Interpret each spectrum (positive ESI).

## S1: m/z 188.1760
84.0809   100 "C5H10N+"
130.0502   75
130.0865   63
60.0812   53 "C3H10N+"
129.1024   51 "C6H13N2O+"
70.0654   22 "C4H8N+"
72.0811   22 "C4H10N+"
126.0916   20
100.0757   16 "C5H10NO+"
124.0372   11
171.1493   10 "C9H19N2O+"
188.1761   10 "C9H22N3O+ (precursor)"
147.1130   9
84.0445   8 "C4H6NO+"
95.0604   8 "C5H7N2+"
86.0601   7 "C4H8NO+"
102.0550   7
85.0285   6
172.0969   5
114.0664   4
85.0842   4
128.0709   4
96.0444   4
153.1023   3
171.1130   3
117.1025   3
114.0915   3
82.9450   3
129.0659   3
86.0965   3
85.0649   3
71.0688   3
96.0057   3
60.0561   3
127.0867   3
67.0546   2
Assignment: Ion formula C9H22N3O+; adduct and structure open. (p = 0.98). tR 0.2 min.
Candidates, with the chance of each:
  N1-Acetylspermidine, CC(=O)NCCCNCCCCN as [M+H]+: 0.15
  C[N+](C)(C)CC(=O)NCCCCN as [M]+ (in silico): 0.11
  not listed: 0.74

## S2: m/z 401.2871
86.0965   100 "C5H12N+"
175.1192   78 "C6H15N4O2+"
401.2871   71 "C18H37N6O4+ (precursor)"
70.0655   45 "C4H8N+"
116.0709   27 "C5H10NO2+"
199.1805   24 "C11H23N2O+"
155.0105   23
84.0808   22 "C5H10N+"
158.0925   15 "C6H12N3O2+"
72.0811   14 "C4H10N+"
60.0561   13
156.1133   10 "C7H14N3O+"
130.0979   9 "C5H12N3O+"
98.9843   8
115.0867   8 "C5H11N2O+"
199.1088   8
227.1761   8 "C12H23N2O2+"
87.0999   7
270.0703   7
130.0866   6 "C6H12NO2+"
118.0863   6
69.0703   6 "C5H9+"
176.1227   6
84.0445   6 "C4H6NO+"
112.0871   6 "C5H10N3+"
85.0285   6
137.0459   5 "C5H5N4O+"
200.1843   5
271.1766   5 "C12H23N4O3+"
102.0549   5 "C4H8NO2+"
187.1077   5 "C8H15N2O3+"
258.1428   5
322.1277   5
145.8854   5
129.1022   4 "C6H13N2O+"
207.0647   4
Assignment: Formula C18H36N6O4, ion [M+H]+. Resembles leucylisoleucylarginine (C(CCCN=C(N)N)(NC(=O)C(NC(=O)C(N)CC(C)C)C(C)CC)C(=O)O) but not peak for peak; possibly an isomer. The spectrum does not separate it from leucylleucylarginine (CC(C)CC(N)C(=O)NC(CC(C)C)C(=O)NC(CCCN=C(N)N)C(=O)O). Class: Organic Polymers > Polypeptides. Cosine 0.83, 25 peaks. tR 0.4 min.

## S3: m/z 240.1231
240.1230   100 "C12H18NO4+ (precursor)"
140.0710   53 "C7H10NO2+"
89.0597   29 "C4H9O2+"
55.0548   17 "C4H7+"
82.0653   14 "C5H8N+"
101.0598   13 "C5H9O2+"
134.0967   13 "C9H12N+"
86.0966   10 "C5H12N+"
123.0807   8 "C8H11O+"
141.9050   7
133.0861   7 "C6H13O3+"
56.0263   7
65.0701   6
50.9253   5
Assignment: Ion formula C12H18NO4+; adduct and structure open. (p = 0.94). tR 1.2 min.

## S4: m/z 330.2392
86.0965   100 "C5H12N+"
185.1652   72 "C10H21N2O+"
72.0810   62 "C4H10N+"
254.1176   59
213.1600   35 "C11H21N2O2+"
70.0655   17 "C4H8N+"
136.0762   17 "C8H10NO+"
231.1703   15 "C11H23N2O3+"
239.1178   14
186.1687   10
120.0814   10 "C8H10N+"
118.0864   9 "C5H12NO2+"
130.0504   8 "C5H8NO3+"
116.0709   8 "C5H10NO2+"
137.0795   7
282.1127   7
299.1392   7
147.0442   7 "C9H7O2+"
296.1280   5
156.1023   5 "C8H14NO2+"
84.0446   5 "C4H6NO+"
213.7571   5
214.1635   5
91.8901   5
87.0998   4
97.0341   4
131.8367   4
77.0939   4
Assignment: Likely formula C16H31N3O4 ([M+H]+, ion C16H32N3O4+). (p = 0.96). tR 2.3 min.

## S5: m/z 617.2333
177.0548   100 "C10H9O3+"
145.0286   18 "C9H5O2+"
178.0585   16
265.1554   10 "C14H21N2O3+"
91.8879   5
91.8905   4
70.0656   4 "C4H8N+"
444.4512   4
86.0964   3
441.1907   3
230.9308   3
84.0812   2
112.9320   2
66.9387   2
Assignment: Likely formula C30H36N2O12 ([M+H]+, ion C30H37N2O12+). (p = 0.96). tR 2.9 min.
Candidates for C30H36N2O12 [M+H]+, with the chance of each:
  COc1cc(C=CC(=O)NCCCCNC(=O)C=Cc2ccc(OC3OC(C(=O)O)C(O)C(O)C3O)c(OC)c2)ccc1O (in silico): 0.20
  not listed: 0.80

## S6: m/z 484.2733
126.0222   100 "C2H8NO3S+"
323.2370   27 "C23H31O+"
341.2480   10 "C23H33O2+"
159.1167   10 "C12H15+"
305.2264   9 "C23H29+"
81.0700   9 "C6H9+"
109.1014   9 "C8H13+"
91.8898   9
263.0813   8
161.1325   8 "C12H17+"
173.1333   7 "C13H17+"
145.1013   6 "C11H13+"
281.2260   6 "C21H29+"
116.0709   6 "C5H10NO2+"
95.0855   6 "C7H11+"
466.2628   6 "C25H40NO5S+"
299.2383   6 "C21H31O+"
121.1015   6 "C9H13+"
135.1172   6 "C10H15+"
174.1365   6
404.1608   6
248.0048   6
296.2452   5
147.1174   5 "C11H15+"
70.0654   5 "C4H8N+"
119.0855   5 "C9H11+"
199.1490   5 "C15H19+"
201.1646   5 "C15H21+"
107.0772   5
213.1640   5 "C16H21+"
171.8656   5
226.9831   5
277.9201   5
479.8961   5
86.0966   4 "C5H12N+"
146.9070   4
Assignment: Ion formula C25H42NO6S+; adduct and structure open. Likely class: Steroids and steroid derivatives. (p = 1.00). tR 3.1 min.
Candidates, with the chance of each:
  CC(CC(=O)NCCS(=O)(=O)O)C1CCC2C3C(O)CC4CC(=O)CCC4(C)C3CCC12C as [M+H]+ (in silico): 0.09
  CC(CC(=O)NCCS(=O)(=O)O)C1CCC2C3C(O)C(O)C4CC(O)CCC4(C)C3CCC12C as [M+H-H2O]+ (in silico): 0.03
  not listed: 0.88

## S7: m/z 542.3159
88.0394   100 "C3H6NO2+"
152.0378   64 "C4H10NO3S+"
337.2527   32
355.2634   20 "C24H35O2+"
442.2953   14 "C27H40NO4+"
319.2422   12
106.0323   12 "C3H8NOS+"
85.0649   9 "C5H9O+"
424.2848   9 "C27H38NO3+"
338.2560   8
159.1169   7 "C12H15+"
161.1325   7 "C12H17+"
95.0856   5 "C7H11+"
356.2665   5
213.1646   5 "C16H21+"
443.2997   5
199.1487   5 "C15H19+"
173.1329   5 "C13H17+"
460.3049   4 "C27H42NO5+"
142.0500   4 "C6H8NO3+"
175.1483   4
147.1170   4
135.1171   4
81.0701   4
121.1014   4
170.0811   4
185.1329   4
105.0701   4
320.2461   3
119.0858   3
223.1483   3
107.0857   3
145.1016   3
209.1328   3
134.0274   3
131.0860   3
Assignment: Likely formula C28H47NO7S ([M+H]+, ion C28H48NO7S+). Likely class: Steroids and steroid derivatives. (p = 0.92). tR 3.5 min.

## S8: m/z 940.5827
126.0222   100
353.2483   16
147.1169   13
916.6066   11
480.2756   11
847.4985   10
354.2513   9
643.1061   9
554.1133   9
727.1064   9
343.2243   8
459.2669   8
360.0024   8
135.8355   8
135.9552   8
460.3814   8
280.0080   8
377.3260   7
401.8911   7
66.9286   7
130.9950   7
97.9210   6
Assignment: No annotation. tR 3.5 min.

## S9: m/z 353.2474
353.2474   100 "C24H33O2+ (precursor)"
157.1013   27 "C12H13+"
81.0700   23 "C6H9+"
145.1016   21 "C11H13+"
225.1637   19 "C17H21+"
131.0858   17 "C10H11+"
335.2374   16 "C24H31O+"
95.0855   15 "C7H11+"
211.1486   15 "C16H19+"
105.0700   12 "C8H9+"
197.1327   11 "C15H17+"
119.0858   11 "C9H11+"
169.1012   10 "C13H13+"
93.0699   10 "C7H9+"
252.1865   10
183.1170   10 "C14H15+"
317.2257   9 "C24H29+"
227.1429   9 "C16H19O+"
159.1170   9 "C12H15+"
237.1638   9 "C18H21+"
67.0546   8 "C5H7+"
121.1015   8 "C9H13+"
209.1331   8 "C16H17+"
91.8903   7
171.1163   7 "C13H15+"
107.0858   6 "C8H11+"
133.1013   6 "C10H13+"
253.1587   6 "C18H21O+"
91.0542   6 "C7H7+"
91.8878   6
109.0651   6 "C7H9O+"
79.0545   5 "C6H7+"
109.1014   5 "C8H13+"
245.1540   5 "C16H21O2+"
213.1641   5 "C16H21+"
223.1483   5 "C17H19+"
Assignment: Ion formula C24H33O2+; adduct and structure open. (p = 0.99). tR 3.5 min.

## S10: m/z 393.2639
375.2529   100 "C23H35O4+"
149.0236   71 "C8H5O3+"
339.2327   55 "C23H31O2+"
150.0269   40
321.2216   37 "C23H29O+"
376.2563   26
281.1899   25 "C20H25O+"
357.2425   19 "C23H33O3+"
95.0856   18 "C7H11+"
313.1545   18
322.2248   15
213.1649   14 "C16H21+"
81.0700   13 "C6H9+"
239.1423   12
311.2375   11 "C22H31O+"
340.2349   11
393.2630   11 "C23H37O5+ (precursor)"
303.2103   10 "C23H27+"
231.1383   10 "C15H19O2+"
135.0803   10 "C9H11O+"
71.0858   10 "C5H11+"
231.1748   9 "C16H23O+"
93.0700   9 "C7H9+"
97.0651   9 "C6H9O+"
173.1326   8 "C13H17+"
195.1018   8 "C11H15O3+"
135.1174   8 "C10H15+"
213.1278   8 "C15H17O+"
245.1545   8 "C16H21O2+"
67.0546   8 "C5H7+"
185.1326   8 "C14H17+"
167.0342   8 "C8H7O4+"
196.0324   7
153.8564   7
155.1068   7 "C9H15O2+"
131.0859   7 "C10H11+"
Assignment: Ion formula C23H37O5+; adduct and structure open. (p = 0.96). tR 3.8 min.

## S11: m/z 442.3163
353.2475   100 "C24H33O2+"
371.2581   90 "C24H35O3+"
389.2686   61 "C24H37O4+"
255.2108   38
354.2509   30
372.2616   23
390.2722   21
253.1952   18
335.2372   16
245.1535   11
159.1169   11 "C12H15+"
130.0502   11
256.2141   9
283.2418   9 "C21H31+"
145.1015   9 "C11H13+"
211.1485   8 "C16H19+"
95.0855   8 "C7H11+"
161.1325   7 "C12H17+"
213.1645   7 "C16H21+"
229.1586   6 "C16H21O+"
336.2412   6
107.0858   6 "C8H11+"
317.2259   6
157.1013   6 "C12H13+"
271.1696   6
225.1640   5 "C17H21+"
121.1014   5 "C9H13+"
148.0609   5
199.1484   5 "C15H19+"
407.2790   5 "C24H39O5+"
197.1331   5 "C15H17+"
143.0857   4 "C11H11+"
173.1328   4 "C13H17+"
147.1172   4 "C11H15+"
243.1384   4 "C16H19O2+"
123.0808   4 "C8H11O+"
Assignment: Likely formula C24H40O6 ([M+NH4]+, ion C24H44NO6+). Likely class: Steroids and steroid derivatives. (p = 0.92). tR 3.9 min.
Candidates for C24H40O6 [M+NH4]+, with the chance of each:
  1b,3a,7b-Trihydroxy-5b-cholanoic acid, CC12CCC3C(C(O)CC4CC(O)CC(O)C43C)C1CCC2C(O)CCCC(=O)O: 0.05
  CC(CC(O)C(=O)O)C1CC(O)C2C3C(O)CC4CC(O)CCC4(C)C3CCC12C: 0.04
  CC(C(O)CC(=O)O)C1CCC2C3C(O)CC4CC(O)CCC4(C)C3CC(O)C12C: 0.03
  not listed: 0.88

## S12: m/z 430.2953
337.2526   100 "C24H33O+"
76.0396   100 "C2H6NO2+"
412.2848   85 "C26H38NO3+"
319.2422   71 "C24H31+"
209.1328   66 "C16H17+"
158.0813   59 "C7H12NO3+"
159.1169   49 "C12H15+"
213.1640   45 "C16H21+"
227.1430   43 "C16H19O+"
199.1486   37 "C15H19+"
107.0857   34 "C8H11+"
338.2559   31
413.2875   31
430.2960   25 "C26H40NO4+ (precursor)"
105.0701   24 "C8H9+"
147.1171   24 "C11H15+"
211.1483   24 "C16H19+"
225.1636   22 "C17H21+"
185.1327   22 "C14H17+"
119.0858   22 "C9H11+"
320.2450   21
133.1016   21 "C10H13+"
227.1793   21 "C17H23+"
81.0701   20 "C6H9+"
95.0856   20 "C7H11+"
157.1015   20 "C12H13+"
109.1013   19 "C8H13+"
121.1015   19 "C9H13+"
135.1173   18 "C10H15+"
241.1587   18 "C17H21O+"
131.0858   17 "C10H11+"
145.1016   17 "C11H13+"
187.1486   16 "C14H19+"
161.1325   14 "C12H17+"
223.1480   14 "C17H19+"
241.1952   13 "C18H25+"
Assignment: Ion formula C26H40NO4+; adduct and structure open. Likely class: Steroids and steroid derivatives. (p = 1.00). tR 3.9 min.

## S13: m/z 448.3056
337.2526   100 "C24H33O+"
412.2846   96 "C26H38NO3+"
76.0395   75 "C2H6NO2+"
319.2420   62 "C24H31+"
209.1328   58 "C16H17+"
158.0812   48 "C7H12NO3+ from *C(C)CCC(=O)NCC(=O)O"
227.1429   39 "C16H19O+"
413.2879   33
213.1640   32 "C16H21+"
338.2560   25
199.1485   24 "C15H19+"
227.1795   23 "C17H23+"
159.1169   23 "C12H15+"
107.0856   20 "C8H11+"
211.1482   20 "C16H19+"
145.1015   17 "C11H13+"
320.2454   16
95.0855   15 "C7H11+"
225.1637   15 "C17H21+"
81.0700   14 "C6H9+"
119.0858   14 "C9H11+"
185.1328   14 "C14H17+"
157.1013   13 "C12H13+"
85.0649   13 "C5H9O+"
133.1015   13 "C10H13+"
109.1014   12 "C8H13+"
430.2948   12 "C26H40NO4+"
210.1360   12
171.1169   11 "C13H15+"
223.1482   11 "C17H19+"
105.0700   10 "C8H9+"
147.1172   10 "C11H15+"
161.1326   10 "C12H17+"
121.1014   10 "C9H13+"
241.1948   9 "C18H25+"
93.0700   9 "C7H9+"
Assignment: Neutral formula C26H43NO6 ([M+H-H2O]+); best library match glycocholic acid, SMILES CC(CCC(=O)NCC(=O)O)C1CCC2C3C(O)CC4CC(O)CCC4(C)C3CC(O)C12C. (Lipids and lipid-like molecules > Steroids and steroid derivatives). tR 3.9 min.

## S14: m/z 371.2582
353.2476   100 "C24H33O2+"
371.2582   80 "C24H35O3+ (precursor)"
355.2634   66
159.1169   39 "C12H15+"
145.1014   25 "C11H13+"
354.2509   23
147.1171   23 "C11H15+"
95.0856   23 "C7H11+"
161.1326   20 "C12H17+"
81.0701   19 "C6H9+"
173.1328   18 "C13H17+"
157.1013   17 "C12H13+"
197.1331   16 "C15H17+"
109.1014   15 "C8H13+"
121.1014   15 "C9H13+"
107.0856   15 "C8H11+"
105.0700   15 "C8H9+"
101.0598   15 "C5H9O2+"
131.0859   14 "C10H11+"
119.0858   14 "C9H11+"
133.1015   13 "C10H13+"
93.0699   13 "C7H9+"
185.1329   13 "C14H17+"
149.1327   12 "C11H17+"
135.1172   12 "C10H15+"
199.1485   12 "C15H19+"
259.1692   12 "C17H23O2+"
213.1640   11 "C16H21+"
337.2533   10
171.1171   10 "C13H15+"
253.1952   10 "C19H25+"
225.1639   10 "C17H21+"
99.0441   9 "C5H7O2+"
143.0858   9 "C11H11+"
211.1485   9 "C16H19+"
335.2372   9 "C24H31O+"
Assignment: Ion formula C24H35O3+; adduct and structure open. Likely class: Steroids and steroid derivatives. May be an in-source fragment. (p = 1.00). tR 4.0 min.

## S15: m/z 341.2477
341.2476   100 "C23H33O2+ (precursor)"
171.1171   19 "C13H15+"
213.1640   15 "C16H21+"
281.2266   15 "C21H29+"
159.1169   14 "C12H15+"
107.0857   12 "C8H11+"
323.2370   11 "C23H31O+"
161.1325   10 "C12H17+"
147.1172   10 "C11H15+"
119.0858   10 "C9H11+"
81.0701   10 "C6H9+"
199.1486   9 "C15H19+"
133.1015   9 "C10H13+"
185.1328   8 "C14H17+"
105.0700   8 "C8H9+"
93.0700   8 "C7H9+"
213.1279   7 "C15H17O+"
145.1015   7 "C11H13+"
173.1329   7 "C13H17+"
231.1380   7 "C15H19O2+"
95.0856   7 "C7H11+"
109.1014   6 "C8H13+"
121.1013   6 "C9H13+"
157.1015   5 "C12H13+"
305.2265   5 "C23H29+"
187.1485   5 "C14H19+"
83.0857   5 "C6H11+"
282.2300   4
131.0861   4 "C10H11+"
197.1331   4 "C15H17+"
279.2114   4 "C21H27+"
247.1693   4 "C16H23O2+"
135.1171   4 "C10H15+"
245.1537   4 "C16H21O2+"
175.1483   3 "C13H19+"
169.1013   3 "C13H13+"
Assignment: Ion formula C23H33O2+; adduct and structure open. Likely class: Steroids and steroid derivatives. (p = 1.00). tR 4.0 min.

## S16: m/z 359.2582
341.2476   100 "C23H33O2+"
342.2511   27
323.2369   14 "C23H31O+"
213.1277   14 "C15H17O+"
159.1169   14 "C12H15+"
281.2267   12 "C21H29+"
171.1169   11 "C13H15+"
231.1381   11 "C15H19O2+"
213.1640   11 "C16H21+"
359.2582   9 "C23H35O3+ (precursor)"
199.1489   9 "C15H19+"
81.0700   7 "C6H9+"
185.1330   7 "C14H17+"
107.0856   6 "C8H11+"
145.1016   6 "C11H13+"
305.2262   6 "C23H29+"
173.1330   6 "C13H17+"
279.2109   6 "C21H27+"
119.0858   6 "C9H11+"
95.0856   6 "C7H11+"
105.0701   5 "C8H9+"
147.1171   5 "C11H15+"
161.1327   5 "C12H17+"
169.1012   5 "C13H13+"
133.1015   5 "C10H13+"
93.0699   5 "C7H9+"
121.1014   5 "C9H13+"
324.2401   4
135.1174   4 "C10H15+"
197.1333   4 "C15H17+"
227.1801   4
259.1697   3
282.2306   3
187.1491   3
83.0859   3
157.1016   3
Assignment: Ion formula C23H35O3+; adduct and structure open. Likely class: Steroids and steroid derivatives. (p = 1.00). tR 4.0 min.

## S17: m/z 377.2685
341.2476   100 "C23H33O2+"
342.2515   24
213.1641   18 "C16H21+"
323.2372   16 "C23H31O+"
159.1169   14 "C12H15+"
133.1016   11 "C10H13+"
359.2583   10 "C23H35O3+"
107.0857   10 "C8H11+"
145.1016   10 "C11H13+"
281.2267   10 "C21H29+"
121.1013   9 "C9H13+"
199.1488   8 "C15H19+"
81.0701   8 "C6H9+"
279.2118   8 "C21H27+"
105.0700   8 "C8H9+"
135.1173   7 "C10H15+"
147.1172   7 "C11H15+"
161.1328   7 "C12H17+"
213.1282   7
91.8890   7
93.0699   6 "C7H9+"
95.0856   6 "C7H11+"
185.1329   6 "C14H17+"
233.1540   6 "C15H21O2+"
171.1171   5 "C13H15+"
91.0543   5 "C7H7+"
305.2260   5 "C23H29+"
83.0856   5 "C6H11+"
247.1698   4 "C16H23O2+"
119.0856   4 "C9H11+"
231.1372   4
193.1231   4 "C12H17O2+"
259.1697   4
360.2623   4
241.1954   4
174.7879   4
Assignment: Ion formula C23H37O4+; adduct and structure open. Likely class: Steroids and steroid derivatives. (p = 1.00). tR 4.0 min.

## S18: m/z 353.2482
353.2480   100 "C24H33O2+ (precursor)"
225.1641   22 "C17H21+"
252.1874   22 "C19H24+•"
157.1013   19 "C12H13+"
74.0967   18
145.1016   17 "C11H13+"
81.0702   16 "C6H9+"
197.1332   14 "C15H17+"
237.1639   13 "C18H21+"
199.1487   11 "C15H19+"
159.1170   11 "C12H15+"
80.9481   11
131.0860   10 "C10H11+"
211.1482   10 "C16H19+"
93.0700   9 "C7H9+"
107.0857   9 "C8H11+"
121.1015   8 "C9H13+"
105.0703   8 "C8H9+"
95.0856   8 "C7H11+"
90.9765   8
101.0598   7 "C5H9O2+"
99.0443   7 "C5H7O2+"
143.0860   7 "C11H11+"
335.2384   6 "C24H31O+"
173.1328   6 "C13H17+"
245.1534   6 "C16H21O2+"
67.0546   6 "C5H7+"
235.1484   6 "C18H19+"
308.8999   6
185.1327   5 "C14H17+"
213.1644   5 "C16H21+"
317.2266   5 "C24H29+"
171.1172   5 "C13H15+"
253.1921   5
245.9147   5
279.0932   5
Assignment: Ion formula C24H33O2+; adduct and structure open. Likely class: Steroids and steroid derivatives. May be an in-source fragment. (p = 0.99). tR 4.2 min.

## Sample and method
Sample origin: Mus musculus
Instrument: Q Exactive
Material: feces
Dataset: Mono-Colonized GF Reporter Mice
